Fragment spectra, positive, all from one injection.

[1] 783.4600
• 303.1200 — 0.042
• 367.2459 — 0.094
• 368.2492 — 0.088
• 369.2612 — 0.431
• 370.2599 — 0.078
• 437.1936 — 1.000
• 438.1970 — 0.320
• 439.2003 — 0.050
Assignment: No confident match or formula. It comes off at 5.6 min.

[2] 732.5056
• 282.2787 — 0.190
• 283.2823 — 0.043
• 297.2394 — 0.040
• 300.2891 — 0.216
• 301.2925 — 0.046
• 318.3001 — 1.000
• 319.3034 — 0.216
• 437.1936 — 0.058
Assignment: No annotation. It comes off at 5.6 min.

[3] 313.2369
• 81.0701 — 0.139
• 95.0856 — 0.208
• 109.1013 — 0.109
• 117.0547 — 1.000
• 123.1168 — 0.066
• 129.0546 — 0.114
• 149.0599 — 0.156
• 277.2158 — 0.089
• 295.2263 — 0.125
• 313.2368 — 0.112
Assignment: The ion is C18H33O4+. It comes off at 5.6 min.
Peak assignments: 313.2368: precursor; 295.2263: C18H31O3+ loss of H2O; 277.2158: C18H29O2+ loss of 2 H2O; 149.0599: C9H9O2+; 129.0546: C6H9O3+; 117.0547: C5H9O3+; 109.1013: C8H13+; 95.0856: C7H11+; 81.0701: C6H9+

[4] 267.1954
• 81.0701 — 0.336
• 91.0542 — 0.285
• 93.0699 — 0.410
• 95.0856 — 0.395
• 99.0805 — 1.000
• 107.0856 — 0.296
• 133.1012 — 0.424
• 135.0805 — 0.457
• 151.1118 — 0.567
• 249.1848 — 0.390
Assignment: The ion is C16H27O3+. It comes off at 5.6 min.
Peak assignments: 249.1848: C16H25O2+ loss of H2O; 151.1118: C10H15O+; 135.0805: C9H11O+; 133.1012: C10H13+; 107.0856: C8H11+; 99.0805: C6H11O+; 95.0856: C7H11+; 93.0699: C7H9+; 91.0542: C7H7+; 81.0701: C6H9+

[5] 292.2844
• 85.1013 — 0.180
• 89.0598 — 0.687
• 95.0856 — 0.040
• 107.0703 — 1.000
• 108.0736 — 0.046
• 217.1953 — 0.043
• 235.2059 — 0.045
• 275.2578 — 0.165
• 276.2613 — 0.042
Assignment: The ion is C16H38NO3+. Likely class: Organooxygen compounds. It comes off at 5.6 min.
Peak assignments: 275.2578: C16H35O3+ loss of NH3; 107.0703: C4H11O3+; 95.0856: C7H11+; 85.1013: C6H13+
Chance of each structure for C16H34O3 [M+NH4]+: 2-(2-dodecoxyethoxy)ethanol, CCCCCCCCCCCCOCCOCCO (0.32); 2-[2-(10-methylundecoxy)ethoxy]ethanol, CC(C)CCCCCCCCCOCCOCCO (0.04); 2-[2-(9-methylundecoxy)ethoxy]ethanol, CCC(C)CCCCCCCCOCCOCCO (0.03); none of these (0.61)

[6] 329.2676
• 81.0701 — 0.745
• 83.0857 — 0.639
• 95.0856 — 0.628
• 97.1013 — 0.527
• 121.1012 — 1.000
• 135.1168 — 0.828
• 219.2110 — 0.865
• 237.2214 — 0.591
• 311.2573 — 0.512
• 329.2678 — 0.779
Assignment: The ion is C19H37O4+. Likely class: Glycerolipids. It comes off at 5.6 min.
Peak assignments: 329.2678: precursor; 311.2573: C19H35O3+ loss of H2O; 237.2214: C16H29O+ loss of C3H8O3; 219.2110: C16H27+; 97.1013: C7H13+; 95.0856: C7H11+; 83.0857: C6H11+; 81.0701: C6H9+

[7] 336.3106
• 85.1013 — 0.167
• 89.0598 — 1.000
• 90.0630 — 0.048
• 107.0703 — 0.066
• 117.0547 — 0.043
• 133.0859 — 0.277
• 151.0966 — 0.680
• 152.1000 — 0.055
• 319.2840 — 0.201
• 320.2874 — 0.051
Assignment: Triethylene Glycol Monododecyl Ether, CCCCCCCCCCCCOCCOCCOCCO or a close isomer (C18H38O4, [M+NH4]+). Likely class: Organooxygen compounds. It comes off at 5.6 min.
Peak assignments: 319.2840: C18H39O4+ loss of NH3; 151.0966: C6H15O4+; 117.0547: C5H9O3+; 107.0703: C4H11O3+; 85.1013: C6H13+
Chance of each structure for C18H38O4 [M+NH4]+: Triethylene Glycol Monododecyl Ether, CCCCCCCCCCCCOCCOCCOCCO (0.36); 2-[2-[2-(10-methylundecoxy)ethoxy]ethoxy]ethanol, CC(C)CCCCCCCCCOCCOCCOCCO (0.06); 2-[2-[2-(3-methylundecoxy)ethoxy]ethoxy]ethanol, CCCCCCCCC(C)CCOCCOCCOCCO (0.05); 2-[2-[2-(9-methylundecoxy)ethoxy]ethoxy]ethanol, CCC(C)CCCCCCCCOCCOCCOCCO (0.04); 2-[2-[2-(5-methylundecoxy)ethoxy]ethoxy]ethanol, CCCCCCC(C)CCCCOCCOCCOCCO (0.03); none of these (0.46)

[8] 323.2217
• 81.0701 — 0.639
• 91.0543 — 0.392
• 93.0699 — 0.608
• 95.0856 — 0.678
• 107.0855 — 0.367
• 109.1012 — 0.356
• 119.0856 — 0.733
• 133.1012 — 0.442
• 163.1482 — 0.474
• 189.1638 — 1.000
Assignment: The ion is C19H31O4+. It comes off at 5.6 min.
Peak assignments: 189.1638: C14H21+; 163.1482: C12H19+; 133.1012: C10H13+; 119.0856: C9H11+; 109.1012: C8H13+; 107.0855: C8H11+; 95.0856: C7H11+; 93.0699: C7H9+; 91.0543: C7H7+; 81.0701: C6H9+

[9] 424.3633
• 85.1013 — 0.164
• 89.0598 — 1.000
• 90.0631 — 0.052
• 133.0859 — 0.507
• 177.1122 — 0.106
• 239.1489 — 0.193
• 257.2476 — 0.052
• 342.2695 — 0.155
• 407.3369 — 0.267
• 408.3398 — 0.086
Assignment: Laureth-5, CCCCCCCCCCCCOCCOCCOCCOCCOCCO or a close isomer (C22H46O6, [M+NH4]+). Likely class: Organooxygen compounds. It comes off at 5.7 min.
Peak assignments: 407.3369: C22H47O6+ loss of NH3; 239.1489: C10H23O6+; 85.1013: C6H13+
Chance of each structure for C22H46O6 [M+NH4]+: Laureth-5, CCCCCCCCCCCCOCCOCCOCCOCCOCCO (0.40); none of these (0.60)

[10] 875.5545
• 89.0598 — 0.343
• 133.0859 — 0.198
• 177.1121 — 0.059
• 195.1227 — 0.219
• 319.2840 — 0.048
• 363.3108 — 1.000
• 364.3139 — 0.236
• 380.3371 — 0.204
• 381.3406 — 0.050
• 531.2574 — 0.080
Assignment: Not annotated. It comes off at 5.7 min.

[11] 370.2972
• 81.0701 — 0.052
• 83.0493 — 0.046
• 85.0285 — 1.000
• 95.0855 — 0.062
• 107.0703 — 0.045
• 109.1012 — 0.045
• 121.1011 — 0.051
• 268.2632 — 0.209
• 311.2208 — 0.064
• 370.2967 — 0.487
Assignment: Level 3: CAR 14:1 | C21H39NO4 | [M+H]+. It comes off at 5.7 min.
Peak assignments: 370.2967: precursor; 311.2208: C18H31O4+ loss of C3H9N; 268.2632: C17H34NO+; 109.1012: C8H13+; 107.0703: C4H11O3+; 95.0855: C7H11+; 85.0285: C4H5O2+; 83.0493: C5H7O+; 81.0701: C6H9+

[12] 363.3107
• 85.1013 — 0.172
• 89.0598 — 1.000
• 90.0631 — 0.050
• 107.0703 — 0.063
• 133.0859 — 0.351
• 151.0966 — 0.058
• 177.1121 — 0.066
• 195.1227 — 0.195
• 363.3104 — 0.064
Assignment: The ion is C20H43O5+. Likely class: Organooxygen compounds. It comes off at 5.7 min.
Peak assignments: 363.3104: precursor; 195.1227: C8H19O5+; 151.0966: C6H15O4+; 107.0703: C4H11O3+; 85.1013: C6H13+

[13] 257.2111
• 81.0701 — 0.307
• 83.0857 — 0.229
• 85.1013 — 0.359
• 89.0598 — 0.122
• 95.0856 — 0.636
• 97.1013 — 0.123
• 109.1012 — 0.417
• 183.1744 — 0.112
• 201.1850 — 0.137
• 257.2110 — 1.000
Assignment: The ion is C15H29O3+. It comes off at 5.7 min.
Peak assignments: 257.2110: precursor; 201.1850: C12H25O2+ loss of C3H4O; 183.1744: C12H23O+ loss of C3H6O2; 109.1012: C8H13+; 97.1013: C7H13+; 95.0856: C7H11+; 85.1013: C6H13+; 83.0857: C6H11+; 81.0701: C6H9+

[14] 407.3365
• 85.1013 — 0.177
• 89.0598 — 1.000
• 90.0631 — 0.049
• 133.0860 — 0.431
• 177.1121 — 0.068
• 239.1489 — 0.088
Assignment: [M+H]+ of C22H46O6. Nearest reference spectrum Laureth-5, C(CC)CCCCCCCCCOCCOCCOCCOCCOCCO; the fit is partial, so an isomer is as likely. Chain, branch and double-bond positions are not determined. Compound class: Organooxygen compounds. It comes off at 5.8 min.
Peak assignments: 239.1489: C10H23O6+; 85.1013: C6H13+

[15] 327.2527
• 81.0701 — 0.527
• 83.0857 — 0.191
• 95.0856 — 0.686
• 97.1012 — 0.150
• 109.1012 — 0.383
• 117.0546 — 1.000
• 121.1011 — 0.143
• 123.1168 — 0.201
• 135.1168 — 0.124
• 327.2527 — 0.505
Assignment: The ion is C19H35O4+. It comes off at 5.8 min.
Peak assignments: 327.2527: precursor; 117.0546: C5H9O3+; 109.1012: C8H13+; 97.1012: C7H13+; 95.0856: C7H11+; 83.0857: C6H11+; 81.0701: C6H9+

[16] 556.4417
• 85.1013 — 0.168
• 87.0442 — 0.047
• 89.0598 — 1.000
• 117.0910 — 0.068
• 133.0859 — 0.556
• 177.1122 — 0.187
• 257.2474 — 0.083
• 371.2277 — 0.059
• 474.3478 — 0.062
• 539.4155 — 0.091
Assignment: The ion is C28H62NO9+. Likely class: Organooxygen compounds. It comes off at 5.8 min.
Peak assignments: 539.4155: C28H59O9+ loss of NH3; 371.2277: C16H35O9+; 257.2474: C16H33O2+; 177.1122: C8H17O4+; 133.0859: C6H13O3+; 117.0910: C6H13O2+; 89.0598: C4H9O2+; 87.0442: C4H7O2+; 85.1013: C6H13+

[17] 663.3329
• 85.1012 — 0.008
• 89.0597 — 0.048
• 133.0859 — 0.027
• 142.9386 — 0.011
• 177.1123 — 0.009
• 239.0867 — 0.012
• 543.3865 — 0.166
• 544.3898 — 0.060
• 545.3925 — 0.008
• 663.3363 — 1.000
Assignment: No annotation. It comes off at 5.8 min.

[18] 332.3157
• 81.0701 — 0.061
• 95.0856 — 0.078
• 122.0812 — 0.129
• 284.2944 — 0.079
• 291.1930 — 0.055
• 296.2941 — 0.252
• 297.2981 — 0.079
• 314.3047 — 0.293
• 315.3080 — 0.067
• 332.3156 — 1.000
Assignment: Ion formula probably C19H42NO3+. It comes off at 5.8 min.
Peak assignments: 332.3156: precursor; 314.3047: C19H40NO2+ loss of H2O; 296.2941: C19H38NO+ loss of 2 H2O; 284.2944: C18H38NO+ loss of CH4O2; 122.0812: C4H12NO3+; 95.0856: C7H11+; 81.0701: C6H9+

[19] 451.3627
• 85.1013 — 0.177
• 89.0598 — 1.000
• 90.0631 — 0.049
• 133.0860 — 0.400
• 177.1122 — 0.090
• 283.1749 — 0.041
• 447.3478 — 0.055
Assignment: The ion is C24H51O7+. Likely class: Organooxygen compounds. It comes off at 5.8 min.
Peak assignments: 283.1749: C12H27O7+; 85.1013: C6H13+

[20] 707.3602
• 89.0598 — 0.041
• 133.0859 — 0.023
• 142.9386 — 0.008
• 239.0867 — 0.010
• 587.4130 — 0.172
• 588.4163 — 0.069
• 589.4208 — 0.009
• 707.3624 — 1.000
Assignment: Unknown. It comes off at 5.8 min.

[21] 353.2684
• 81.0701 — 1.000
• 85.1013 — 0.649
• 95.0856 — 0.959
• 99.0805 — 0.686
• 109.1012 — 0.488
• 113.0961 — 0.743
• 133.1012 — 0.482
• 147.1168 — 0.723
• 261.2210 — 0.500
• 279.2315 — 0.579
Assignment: [M+H]+ of C21H36O4. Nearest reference: MG 18:3; the fit is partial. Double-bond position and branching are not determined. Belongs to monoacylglycerol. It comes off at 5.8 min.
Peak assignments: 261.2210: C18H29O+ loss of C3H8O3; 147.1168: C11H15+; 133.1012: C10H13+; 109.1012: C8H13+; 99.0805: C6H11O+; 95.0856: C7H11+; 81.0701: C6H9+

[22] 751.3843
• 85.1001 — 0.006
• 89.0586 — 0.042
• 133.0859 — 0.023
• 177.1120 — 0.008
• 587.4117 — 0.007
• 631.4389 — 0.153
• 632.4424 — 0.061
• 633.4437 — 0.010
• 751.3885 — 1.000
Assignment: No annotation. It comes off at 5.9 min.

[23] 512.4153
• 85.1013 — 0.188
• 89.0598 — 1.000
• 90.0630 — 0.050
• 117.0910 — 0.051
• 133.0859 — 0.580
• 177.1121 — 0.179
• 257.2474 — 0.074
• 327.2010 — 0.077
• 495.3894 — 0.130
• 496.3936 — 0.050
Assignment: Level 3: related to the [M+NH4]+ ion of Polidocanol, CCCCCCCCCCCCOCCOCCOCCOCCOCCOCCOCCOCCOCCO, with -C4H8O2 (-88.0524 Da). That gives C26H54O8 ([M+NH4]+). The link is tentative. It comes off at 5.9 min.
Peak assignments: 495.3894: C26H55O8+ loss of NH3; 327.2010: C14H31O8+; 257.2474: C16H33O2+; 177.1121: C8H17O4+; 133.0859: C6H13O3+; 117.0910: C6H13O2+; 89.0598: C4H9O2+; 85.1013: C6H13+

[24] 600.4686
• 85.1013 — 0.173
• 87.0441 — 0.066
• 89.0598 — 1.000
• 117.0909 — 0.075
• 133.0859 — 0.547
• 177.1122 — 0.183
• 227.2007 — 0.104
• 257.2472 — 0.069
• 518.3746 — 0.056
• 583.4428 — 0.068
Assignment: The ion is C30H66NO10+. Likely class: Organooxygen compounds. It comes off at 5.9 min.
Peak assignments: 583.4428: C30H63O10+ loss of NH3; 257.2472: C16H33O2+; 227.2007: C14H27O2+; 177.1122: C8H17O4+; 133.0859: C6H13O3+; 117.0909: C6H13O2+; 89.0598: C4H9O2+; 87.0441: C4H7O2+; 85.1013: C6H13+

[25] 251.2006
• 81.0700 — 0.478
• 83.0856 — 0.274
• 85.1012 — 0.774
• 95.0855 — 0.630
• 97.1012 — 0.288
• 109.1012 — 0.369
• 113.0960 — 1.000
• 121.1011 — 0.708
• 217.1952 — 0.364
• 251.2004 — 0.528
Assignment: The ion is C16H27O2+. It comes off at 5.9 min.
Peak assignments: 251.2004: precursor; 113.0960: C7H13O+; 109.1012: C8H13+; 97.1012: C7H13+; 95.0855: C7H11+; 85.1012: C6H13+; 83.0856: C6H11+; 81.0700: C6H9+

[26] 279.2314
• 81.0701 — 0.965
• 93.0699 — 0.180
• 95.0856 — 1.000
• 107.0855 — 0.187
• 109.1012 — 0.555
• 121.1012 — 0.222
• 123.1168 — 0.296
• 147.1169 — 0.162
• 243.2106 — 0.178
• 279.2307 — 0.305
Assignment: The ion is C18H31O2+. Likely class: Fatty Acyls. May be an in-source fragment of scan 21. It comes off at 5.9 min.
Peak assignments: 279.2307: precursor; 243.2106: C18H27+ loss of 2 H2O; 147.1169: C11H15+; 109.1012: C8H13+; 107.0855: C8H11+; 95.0856: C7H11+; 93.0699: C7H9+; 81.0701: C6H9+

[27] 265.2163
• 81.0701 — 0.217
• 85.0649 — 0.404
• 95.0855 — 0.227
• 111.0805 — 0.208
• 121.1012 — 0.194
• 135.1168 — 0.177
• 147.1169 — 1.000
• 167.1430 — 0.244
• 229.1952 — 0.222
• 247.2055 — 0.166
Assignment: The ion is C17H29O2+. It comes off at 5.9 min.
Peak assignments: 247.2055: C17H27O+ loss of H2O; 229.1952: C17H25+ loss of 2 H2O; 167.1430: C11H19O+ loss of C6H10O; 147.1169: C11H15+; 111.0805: C7H11O+; 95.0855: C7H11+; 85.0649: C5H9O+; 81.0701: C6H9+

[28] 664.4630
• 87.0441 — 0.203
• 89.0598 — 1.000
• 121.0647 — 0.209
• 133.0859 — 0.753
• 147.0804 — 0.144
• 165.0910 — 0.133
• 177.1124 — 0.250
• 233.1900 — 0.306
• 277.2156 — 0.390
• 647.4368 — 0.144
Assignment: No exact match. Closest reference: Nonoxynol-9, CCCCCCCCCc1ccc(OCCOCCOCCOCCOCCOCCOCCOCCOCCO)cc1 ([M+NH4]+ 634.4525), shifted by +30.0106 (+CH2O). That gives C34H62O11 ([M+NH4]+). Treat the relationship as a lead only. It comes off at 6.0 min.
Peak assignments: 647.4368: C34H63O11+ loss of NH3; 277.2156: C18H29O2+; 177.1124: C8H17O4+; 165.0910: C10H13O2+; 147.0804: C10H11O+; 133.0859: C6H13O3+; 121.0647: C8H9O+; 89.0598: C4H9O2+; 87.0441: C4H7O2+

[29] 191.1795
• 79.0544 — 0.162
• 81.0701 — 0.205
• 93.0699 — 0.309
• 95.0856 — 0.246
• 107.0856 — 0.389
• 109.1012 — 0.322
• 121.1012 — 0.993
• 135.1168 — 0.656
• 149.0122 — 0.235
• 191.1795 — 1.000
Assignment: The ion is C14H23+. It comes off at 6.1 min.
Peak assignments: 191.1795: precursor; 109.1012: C8H13+ loss of C6H10; 107.0856: C8H11+ loss of C6H12; 95.0856: C7H11+ loss of C7H12; 93.0699: C7H9+ loss of C7H14; 81.0701: C6H9+; 79.0544: C6H7+

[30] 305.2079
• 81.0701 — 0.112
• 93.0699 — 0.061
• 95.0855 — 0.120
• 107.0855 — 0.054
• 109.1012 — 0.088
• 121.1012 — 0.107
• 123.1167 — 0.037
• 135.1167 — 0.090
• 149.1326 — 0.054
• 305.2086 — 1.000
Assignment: The ion is C17H30NaO3+. This ion alone may not settle the call. It comes off at 6.1 min.
Peak assignments: 305.2086: precursor; 109.1012: C8H13+; 107.0855: C8H11+; 95.0855: C7H11+; 93.0699: C7H9+; 81.0701: C6H9+

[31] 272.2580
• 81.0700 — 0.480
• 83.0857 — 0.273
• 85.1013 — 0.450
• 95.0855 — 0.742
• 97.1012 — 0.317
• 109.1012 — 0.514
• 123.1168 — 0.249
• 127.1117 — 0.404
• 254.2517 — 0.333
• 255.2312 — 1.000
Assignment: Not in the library, but it fragments like Heptadecanoyl Ethanolamide (CCCCCCCCCCCCCCCCC(=O)NCCO) offset by -42.0470 = -C3H6. Ion C16H34NO2+, neutral C16H33NO2. The link is tentative. It comes off at 6.1 min.
Peak assignments: 255.2312: C16H31O2+ loss of NH3; 109.1012: C8H13+; 97.1012: C7H13+; 95.0855: C7H11+; 85.1013: C6H13+; 83.0857: C6H11+; 81.0700: C6H9+

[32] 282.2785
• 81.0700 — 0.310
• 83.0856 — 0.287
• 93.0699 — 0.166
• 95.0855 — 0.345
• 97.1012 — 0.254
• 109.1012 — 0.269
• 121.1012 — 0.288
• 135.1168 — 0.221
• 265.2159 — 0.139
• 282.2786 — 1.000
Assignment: The ion is C18H36NO+. It comes off at 6.1 min.
Peak assignments: 282.2786: precursor; 109.1012: C8H13+; 97.1012: C7H13+; 95.0855: C7H11+; 93.0699: C7H9+; 83.0856: C6H11+; 81.0700: C6H9+

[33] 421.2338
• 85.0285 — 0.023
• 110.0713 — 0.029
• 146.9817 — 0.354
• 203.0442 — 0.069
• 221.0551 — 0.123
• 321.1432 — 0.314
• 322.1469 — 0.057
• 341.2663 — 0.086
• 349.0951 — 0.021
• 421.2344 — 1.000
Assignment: Likely formula C18H39O7P ([M+Na]+, ion C18H39NaO7P+). Likely class: Organic phosphoric acids and derivatives. It comes off at 6.1 min.
Peak assignments: 421.2344: precursor; 341.2663: C18H38NaO4+ loss of HPO3; 321.1432: C12H27NaO6P+; 221.0551: C6H15NaO5P+; 203.0442: C6H13NaO4P+; 146.9817: C2H5NaO4P+; 85.0285: C4H5O2+
Chance of each structure for C18H39O7P [M+Na]+: Tri(butoxyethyl)phosphate, CCCCOCCOP(=O)(OCCOCCCC)OCCOCCCC (0.17); none of these (0.83)

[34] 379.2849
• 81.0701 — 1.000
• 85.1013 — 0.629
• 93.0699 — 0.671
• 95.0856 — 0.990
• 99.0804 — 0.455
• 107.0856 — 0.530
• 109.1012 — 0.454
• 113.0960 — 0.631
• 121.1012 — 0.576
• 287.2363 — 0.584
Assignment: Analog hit: MG 18:3 | [M+H]+ | delta +26.0157 | +C2H2. Likely C23H38O4, observed as [M+H]+. Most simply C2H2 more (two carbons and a double bond), position undetermined. The link is tentative. It comes off at 6.1 min.
Peak assignments: 287.2363: C20H31O+ loss of C3H8O3; 109.1012: C8H13+; 107.0856: C8H11+; 99.0804: C6H11O+; 95.0856: C7H11+; 93.0699: C7H9+; 81.0701: C6H9+

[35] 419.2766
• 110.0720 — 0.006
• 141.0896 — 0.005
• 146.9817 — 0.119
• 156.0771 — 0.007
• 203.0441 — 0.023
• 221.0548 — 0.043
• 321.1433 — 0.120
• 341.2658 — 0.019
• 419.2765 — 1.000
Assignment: Not annotated. It comes off at 6.1 min.

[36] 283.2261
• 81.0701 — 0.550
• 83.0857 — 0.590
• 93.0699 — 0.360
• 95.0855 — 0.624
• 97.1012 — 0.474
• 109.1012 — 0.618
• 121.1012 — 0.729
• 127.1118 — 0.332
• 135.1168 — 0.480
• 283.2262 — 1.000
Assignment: The ion is C17H31O3+. It comes off at 6.1 min.
Peak assignments: 283.2262: precursor; 127.1118: C8H15O+; 109.1012: C8H13+; 97.1012: C7H13+; 95.0855: C7H11+; 93.0699: C7H9+; 83.0857: C6H11+; 81.0701: C6H9+

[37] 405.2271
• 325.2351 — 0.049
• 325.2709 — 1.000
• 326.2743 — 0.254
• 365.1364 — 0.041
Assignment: Likely formula C18H38O6S ([M+Na]+, ion C18H38NaO6S+). Likely class: Organic sulfuric acids and derivatives. It comes off at 6.2 min.
Peak assignments: 325.2709: C18H38NaO3+ loss of SO3; 325.2351: C17H34NaO4+ loss of CH4O2S
Chance of each structure for C18H38O6S [M+Na]+: 2-(2-tetradecoxyethoxy)ethyl hydrogen sulfate, CCCCCCCCCCCCCCOCCOCCOS(=O)(=O)O (0.43); none of these (0.57)

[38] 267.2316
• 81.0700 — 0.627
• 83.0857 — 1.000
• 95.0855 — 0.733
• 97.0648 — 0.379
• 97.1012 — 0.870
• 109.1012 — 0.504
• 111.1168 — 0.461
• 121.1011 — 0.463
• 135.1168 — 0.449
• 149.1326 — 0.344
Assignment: Level 3: related to the [M+H]+ ion of Lactobacillic acid, CCCCCCC1CC1CCCCCCCCCC(=O)O, with -C2H6 (-30.0470 Da). That gives C17H30O2 ([M+H]+). The formula is firmer than the structure. It comes off at 6.2 min.
Peak assignments: 111.1168: C8H15+; 109.1012: C8H13+; 97.1012: C7H13+; 97.0648: C6H9O+; 95.0855: C7H11+; 83.0857: C6H11+; 81.0700: C6H9+

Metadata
Listed for the study as a whole: Homo sapiens, Propionibacterium acnes
Instrument: Q Exactive
Preparation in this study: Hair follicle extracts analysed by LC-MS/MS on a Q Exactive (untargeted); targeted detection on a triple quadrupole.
Material: hair follicle extract
Title: hair follicles propimycin detection
